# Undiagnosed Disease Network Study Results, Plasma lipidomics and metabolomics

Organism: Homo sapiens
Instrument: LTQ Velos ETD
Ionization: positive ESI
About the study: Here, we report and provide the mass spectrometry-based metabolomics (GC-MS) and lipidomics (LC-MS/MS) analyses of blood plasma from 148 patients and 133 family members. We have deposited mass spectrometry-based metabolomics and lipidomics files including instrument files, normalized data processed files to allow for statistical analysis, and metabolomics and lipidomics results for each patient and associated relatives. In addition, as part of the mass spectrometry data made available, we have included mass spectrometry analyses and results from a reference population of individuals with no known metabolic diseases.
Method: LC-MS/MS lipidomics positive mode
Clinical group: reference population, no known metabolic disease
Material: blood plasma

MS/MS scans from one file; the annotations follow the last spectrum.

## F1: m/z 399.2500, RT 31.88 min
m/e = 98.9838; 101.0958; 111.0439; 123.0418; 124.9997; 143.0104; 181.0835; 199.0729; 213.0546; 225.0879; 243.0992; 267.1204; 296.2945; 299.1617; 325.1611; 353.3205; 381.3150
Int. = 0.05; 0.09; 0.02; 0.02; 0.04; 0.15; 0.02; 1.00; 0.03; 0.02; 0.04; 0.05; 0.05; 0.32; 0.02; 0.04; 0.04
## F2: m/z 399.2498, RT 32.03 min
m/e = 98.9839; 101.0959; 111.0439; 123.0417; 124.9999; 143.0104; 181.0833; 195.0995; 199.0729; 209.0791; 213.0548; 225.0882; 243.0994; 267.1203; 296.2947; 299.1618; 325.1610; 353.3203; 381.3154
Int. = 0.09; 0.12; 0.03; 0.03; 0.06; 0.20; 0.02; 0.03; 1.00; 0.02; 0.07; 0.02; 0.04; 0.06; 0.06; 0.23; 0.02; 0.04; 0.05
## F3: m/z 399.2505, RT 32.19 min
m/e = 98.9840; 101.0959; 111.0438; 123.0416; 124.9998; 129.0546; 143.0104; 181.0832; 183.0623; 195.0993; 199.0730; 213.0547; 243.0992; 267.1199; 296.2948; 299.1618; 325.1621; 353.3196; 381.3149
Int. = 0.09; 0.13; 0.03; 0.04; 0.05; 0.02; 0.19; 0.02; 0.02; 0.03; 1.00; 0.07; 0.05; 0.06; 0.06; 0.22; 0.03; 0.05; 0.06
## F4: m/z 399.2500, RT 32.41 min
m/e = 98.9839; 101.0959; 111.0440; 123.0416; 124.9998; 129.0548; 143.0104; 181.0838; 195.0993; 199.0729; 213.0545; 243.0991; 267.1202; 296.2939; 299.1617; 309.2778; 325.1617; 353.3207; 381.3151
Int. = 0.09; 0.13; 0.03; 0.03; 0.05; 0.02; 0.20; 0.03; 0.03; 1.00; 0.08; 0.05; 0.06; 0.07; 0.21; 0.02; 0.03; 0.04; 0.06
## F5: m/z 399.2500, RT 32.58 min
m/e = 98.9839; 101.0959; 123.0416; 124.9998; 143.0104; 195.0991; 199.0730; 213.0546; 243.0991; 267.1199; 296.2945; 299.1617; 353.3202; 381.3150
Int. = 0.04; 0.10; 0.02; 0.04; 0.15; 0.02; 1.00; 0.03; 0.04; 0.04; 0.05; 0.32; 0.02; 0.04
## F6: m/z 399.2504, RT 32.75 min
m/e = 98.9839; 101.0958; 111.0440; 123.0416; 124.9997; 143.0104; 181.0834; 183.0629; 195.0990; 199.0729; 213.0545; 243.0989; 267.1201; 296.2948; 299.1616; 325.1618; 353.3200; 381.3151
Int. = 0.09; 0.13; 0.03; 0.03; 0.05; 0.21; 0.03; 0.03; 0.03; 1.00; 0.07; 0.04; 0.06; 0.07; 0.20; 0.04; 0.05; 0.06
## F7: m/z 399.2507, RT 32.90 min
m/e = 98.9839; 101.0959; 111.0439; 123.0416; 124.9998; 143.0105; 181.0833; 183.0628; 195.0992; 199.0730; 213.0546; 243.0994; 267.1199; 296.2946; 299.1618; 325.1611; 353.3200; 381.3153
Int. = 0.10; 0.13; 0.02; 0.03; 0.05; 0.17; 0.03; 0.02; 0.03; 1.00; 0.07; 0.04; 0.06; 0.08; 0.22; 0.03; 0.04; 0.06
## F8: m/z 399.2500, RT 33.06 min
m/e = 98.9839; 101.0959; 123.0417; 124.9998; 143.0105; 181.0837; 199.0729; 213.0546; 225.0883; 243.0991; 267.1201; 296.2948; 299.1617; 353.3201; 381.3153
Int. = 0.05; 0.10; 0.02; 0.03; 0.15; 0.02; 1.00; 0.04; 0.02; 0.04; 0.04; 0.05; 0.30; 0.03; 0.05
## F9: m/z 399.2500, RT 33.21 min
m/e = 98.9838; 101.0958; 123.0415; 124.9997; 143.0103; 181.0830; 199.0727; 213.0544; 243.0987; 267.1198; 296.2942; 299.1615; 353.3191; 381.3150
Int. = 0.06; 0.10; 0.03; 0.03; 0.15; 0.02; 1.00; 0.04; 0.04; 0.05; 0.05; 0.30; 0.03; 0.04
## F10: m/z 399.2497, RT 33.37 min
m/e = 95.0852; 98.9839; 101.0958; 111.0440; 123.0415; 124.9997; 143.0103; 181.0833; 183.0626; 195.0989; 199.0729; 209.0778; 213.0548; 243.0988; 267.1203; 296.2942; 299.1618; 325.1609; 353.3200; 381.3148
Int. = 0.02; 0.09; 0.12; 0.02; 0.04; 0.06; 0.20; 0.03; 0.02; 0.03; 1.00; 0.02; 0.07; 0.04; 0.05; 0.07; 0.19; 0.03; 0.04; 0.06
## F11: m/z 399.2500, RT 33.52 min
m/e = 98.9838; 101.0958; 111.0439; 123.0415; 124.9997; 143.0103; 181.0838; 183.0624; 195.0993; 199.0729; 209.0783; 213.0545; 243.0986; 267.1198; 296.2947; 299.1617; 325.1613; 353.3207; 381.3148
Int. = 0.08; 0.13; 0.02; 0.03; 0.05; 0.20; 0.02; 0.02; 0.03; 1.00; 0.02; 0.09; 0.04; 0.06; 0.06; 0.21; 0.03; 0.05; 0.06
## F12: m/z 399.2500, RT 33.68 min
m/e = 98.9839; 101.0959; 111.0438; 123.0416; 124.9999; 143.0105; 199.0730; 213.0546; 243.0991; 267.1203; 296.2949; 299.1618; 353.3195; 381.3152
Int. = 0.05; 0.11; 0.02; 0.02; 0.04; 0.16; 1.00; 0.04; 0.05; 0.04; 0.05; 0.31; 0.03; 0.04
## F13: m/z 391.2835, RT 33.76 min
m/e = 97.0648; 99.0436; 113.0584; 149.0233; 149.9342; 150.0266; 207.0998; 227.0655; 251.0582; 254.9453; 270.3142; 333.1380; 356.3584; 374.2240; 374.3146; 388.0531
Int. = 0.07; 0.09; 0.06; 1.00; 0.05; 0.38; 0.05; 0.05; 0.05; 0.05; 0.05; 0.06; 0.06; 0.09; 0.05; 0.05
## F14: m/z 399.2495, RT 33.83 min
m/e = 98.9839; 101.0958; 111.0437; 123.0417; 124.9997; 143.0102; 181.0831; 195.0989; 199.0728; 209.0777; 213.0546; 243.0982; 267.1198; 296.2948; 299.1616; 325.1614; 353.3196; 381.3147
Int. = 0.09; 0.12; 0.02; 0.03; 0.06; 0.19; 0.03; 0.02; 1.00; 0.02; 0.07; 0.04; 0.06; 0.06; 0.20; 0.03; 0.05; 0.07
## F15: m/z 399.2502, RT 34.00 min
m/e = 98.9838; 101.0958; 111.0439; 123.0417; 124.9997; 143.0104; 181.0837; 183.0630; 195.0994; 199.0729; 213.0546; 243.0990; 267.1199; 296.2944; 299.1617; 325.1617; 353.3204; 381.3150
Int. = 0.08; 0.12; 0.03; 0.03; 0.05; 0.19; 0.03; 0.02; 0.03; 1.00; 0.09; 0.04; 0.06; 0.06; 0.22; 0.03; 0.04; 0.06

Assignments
F1 (399.2500): Tentative: Tri(butoxyethyl)phosphate (C18H39O7P, [M+H]+), CCCCOCCOP(=O)(OCCOCCCC)OCCOCCCC, or a close isomer. Class: Organic acids and derivatives / Organic phosphoric acids and derivatives.
Assigned peaks: 98.9838: H4O4P+; 101.0958: C6H13O+; 124.9997: C2H6O4P+; 143.0104: C2H8O5P+; 199.0729: C6H16O5P+; 225.0879: C8H18O5P+ (C10H22O2 lost); 243.0992: C8H20O6P+ (C10H20O lost); 299.1617: C12H28O6P+ (C6H12O lost)
F2 (399.2498): Tentative: Tri(butoxyethyl)phosphate (C18H39O7P, [M+H]+), CCCCOCCOP(=O)(OCCOCCCC)OCCOCCCC, or a close isomer. Class: Organic phosphoric acids and derivatives.
Assigned peaks: 98.9839: H4O4P+; 101.0959: C6H13O+; 124.9999: C2H6O4P+; 143.0104: C2H8O5P+; 199.0729: C6H16O5P+; 225.0882: C8H18O5P+ (C10H22O2 lost); 243.0994: C8H20O6P+ (C10H20O lost); 299.1618: C12H28O6P+ (C6H12O lost)
F3 (399.2505): Formula C18H39O7P, ion [M+H]+. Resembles Tri(butoxyethyl)phosphate (CCCCOCCOP(=O)(OCCOCCCC)OCCOCCCC) but not peak for peak; possibly an isomer. Belongs to Organic acids and derivatives / Organic phosphoric acids and derivatives.
Assigned peaks: 98.9840: H4O4P+; 101.0959: C6H13O+; 124.9998: C2H6O4P+; 143.0104: C2H8O5P+; 199.0730: C6H16O5P+; 243.0992: C8H20O6P+ (C10H20O lost); 299.1618: C12H28O6P+ (C6H12O lost)
F4 (399.2500): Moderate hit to Tri(butoxyethyl)phosphate, CCCCOCCOP(=O)(OCCOCCCC)OCCOCCCC; C18H39O7P as [M+H]+. The formula is firmer than the structure. Belongs to Organic acids and derivatives / Organic phosphoric acids and derivatives.
Assigned peaks: 98.9839: H4O4P+; 101.0959: C6H13O+; 124.9998: C2H6O4P+; 143.0104: C2H8O5P+; 199.0729: C6H16O5P+; 243.0991: C8H20O6P+ (C10H20O lost); 299.1617: C12H28O6P+ (C6H12O lost)
F5 (399.2500): Formula C18H39O7P, ion [M+H]+. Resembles Tri(butoxyethyl)phosphate (CCCCOCCOP(=O)(OCCOCCCC)OCCOCCCC) but not peak for peak; possibly an isomer. Class: Organic phosphoric acids and derivatives.
Assigned peaks: 98.9839: H4O4P+; 101.0959: C6H13O+; 124.9998: C2H6O4P+; 143.0104: C2H8O5P+; 199.0730: C6H16O5P+; 243.0991: C8H20O6P+ (C10H20O lost); 299.1617: C12H28O6P+ (C6H12O lost)
F6 (399.2504): Tentative: Tri(butoxyethyl)phosphate (C18H39O7P, [M+H]+), CCCCOCCOP(=O)(OCCOCCCC)OCCOCCCC, or a close isomer. Belongs to Organic acids and derivatives / Organic phosphoric acids and derivatives.
Assigned peaks: 98.9839: H4O4P+; 101.0958: C6H13O+; 124.9997: C2H6O4P+; 143.0104: C2H8O5P+; 199.0729: C6H16O5P+; 243.0989: C8H20O6P+ (C10H20O lost); 299.1616: C12H28O6P+ (C6H12O lost)
F7 (399.2507): C18H39O7P, [M+H]+: Tri(butoxyethyl)phosphate or an isomer (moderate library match). CCCCOCCOP(=O)(OCCOCCCC)OCCOCCCC. (Organic acids and derivatives > Organic phosphoric acids and derivatives).
Assigned peaks: 98.9839: H4O4P+; 101.0959: C6H13O+; 124.9998: C2H6O4P+; 143.0105: C2H8O5P+; 199.0730: C6H16O5P+; 243.0994: C8H20O6P+ (C10H20O lost); 299.1618: C12H28O6P+ (C6H12O lost)
F8 (399.2500): Tentative: Tri(butoxyethyl)phosphate (C18H39O7P, [M+H]+), C(COCCCC)OP(=O)(OCCOCCCC)OCCOCCCC, or a close isomer. (Organic acids and derivatives / Organic phosphoric acids and derivatives).
Assigned peaks: 98.9839: H4O4P+; 101.0959: C6H13O+; 124.9998: C2H6O4P+; 143.0105: C2H8O5P+; 199.0729: C6H16O5P+; 225.0883: C8H18O5P+ (C10H22O2 lost); 243.0991: C8H20O6P+ (C10H20O lost); 299.1617: C12H28O6P+ (C6H12O lost)
F9 (399.2500): C18H39O7P, [M+H]+: Tri(butoxyethyl)phosphate or an isomer (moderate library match). CCCCOCCOP(=O)(OCCOCCCC)OCCOCCCC. Class: Organic acids and derivatives / Organic phosphoric acids and derivatives.
Assigned peaks: 98.9838: H4O4P+; 101.0958: C6H13O+; 124.9997: C2H6O4P+; 143.0103: C2H8O5P+; 199.0727: C6H16O5P+; 243.0987: C8H20O6P+ (C10H20O lost); 299.1615: C12H28O6P+ (C6H12O lost)
F10 (399.2497): C18H39O7P, [M+H]+: Tri(butoxyethyl)phosphate or an isomer (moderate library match). CCCCOCCOP(=O)(OCCOCCCC)OCCOCCCC. Class: Organic acids and derivatives > Organic phosphoric acids and derivatives.
Assigned peaks: 124.9997: C2H6O4P+; 143.0103: C2H8O5P+; 199.0729: C6H16O5P+; 243.0988: C8H20O6P+ (C10H20O lost); 299.1618: C12H28O6P+ (C6H12O lost)
F11 (399.2500): Tentative: Tri(butoxyethyl)phosphate (C18H39O7P, [M+H]+), O(CCCC)CCOP(=O)(OCCOCCCC)OCCOCCCC, or a close isomer. (Organic acids and derivatives > Organic phosphoric acids and derivatives).
Assigned peaks: 98.9838: H4O4P+; 101.0958: C6H13O+; 124.9997: C2H6O4P+; 143.0103: C2H8O5P+; 199.0729: C6H16O5P+; 243.0986: C8H20O6P+ (C10H20O lost); 299.1617: C12H28O6P+ (C6H12O lost)
F12 (399.2500): [M+H]+ of C18H39O7P. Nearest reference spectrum Tri(butoxyethyl)phosphate, CCCCOCCOP(=O)(OCCOCCCC)OCCOCCCC; the fit is partial, so an isomer is as likely. (Organic acids and derivatives / Organic phosphoric acids and derivatives).
Assigned peaks: 98.9839: H4O4P+; 101.0959: C6H13O+; 124.9999: C2H6O4P+; 143.0105: C2H8O5P+; 199.0730: C6H16O5P+; 243.0991: C8H20O6P+ (C10H20O lost); 299.1618: C12H28O6P+ (C6H12O lost)
F13 (391.2835): Composition C24H39O4+; not identified further. Likely class: Benzene and substituted derivatives.
Assigned peaks: 97.0648: C6H9O+; 99.0436: C5H7O2+; 149.0233: C8H5O3+
Structure candidates for C24H38O4 [M+H]+, most likely first: Dioctyl Phthalate, CCCCCCCCOC(=O)c1ccccc1C(=O)OCCCCCCCC, p=6%; Diisooctyl phthalate, CC(C)CCCCCOC(=O)c1ccccc1C(=O)OCCCCCC(C)C, p=5%; Di-n-2-propylpentylphthalate, CCCC(CCC)COC(=O)c1ccccc1C(=O)OCC(CCC)CCC, p=4%; other, p=85%
F14 (399.2495): [M+H]+ of C18H39O7P. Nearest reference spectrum Tri(butoxyethyl)phosphate, CCCCOCCOP(=O)(OCCOCCCC)OCCOCCCC; the fit is partial, so an isomer is as likely. Belongs to Organic phosphoric acids and derivatives.
Assigned peaks: 98.9839: H4O4P+; 101.0958: C6H13O+; 124.9997: C2H6O4P+; 143.0102: C2H8O5P+; 199.0728: C6H16O5P+; 243.0982: C8H20O6P+ (C10H20O lost); 299.1616: C12H28O6P+ (C6H12O lost)
F15 (399.2502): Formula C18H39O7P, ion [M+H]+. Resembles Tri(butoxyethyl)phosphate (CCCCOCCOP(=O)(OCCOCCCC)OCCOCCCC) but not peak for peak; possibly an isomer. Belongs to Organic acids and derivatives / Organic phosphoric acids and derivatives.
Assigned peaks: 98.9838: H4O4P+; 101.0958: C6H13O+; 124.9997: C2H6O4P+; 143.0104: C2H8O5P+; 199.0729: C6H16O5P+; 243.0990: C8H20O6P+ (C10H20O lost); 299.1617: C12H28O6P+ (C6H12O lost)
